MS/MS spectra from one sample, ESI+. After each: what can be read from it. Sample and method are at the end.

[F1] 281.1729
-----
81.0700=321 (C6H9+)
93.0699=317 (C7H9+)
95.0855=399 (C7H11+)
99.0440=673 (C5H7O2+)
109.0648=340 (C7H9O+)
123.0804=334
207.1017=999 (C12H15O3+)
247.1329=400 (C15H19O3+)
263.1638=369 (C16H23O3+)
265.1431=342 (C15H21O4+)
-----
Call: Best ion formula, uncertain: C16H25O4+. RT 3.0 min.

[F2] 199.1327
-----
79.0543=343 (C6H7+)
91.0542=104 (C7H7+)
93.0698=999 (C7H9+)
94.0731=86
97.1011=101 (C7H13+)
107.0854=768 (C8H11+)
111.0803=84 (C7H11O+)
125.0960=225
135.0803=642
153.0909=137 (C9H13O2+)
-----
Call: Composition C11H19O3+; not identified further. RT 3.1 min.

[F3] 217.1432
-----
55.0547=209 (C4H7+)
79.0544=189 (C6H7+)
83.0856=233 (C6H11+)
93.0699=756 (C7H9+)
97.1012=736 (C7H13+)
107.0855=754 (C8H11+)
125.0961=999
135.0804=975
153.0910=657 (C9H13O2+)
217.1435=303 (C11H21O4+ (precursor))
-----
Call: Composition C11H21O4+; not identified further. RT 3.1 min.

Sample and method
Sample origin: Homo sapiens
Acquired on: Q Exactive
Sample: material: oral cavity swab; extract: ethanol-water (9:1); method: C18 reverse phase, positive ESI, Q Exactive; time: day 5
Accession: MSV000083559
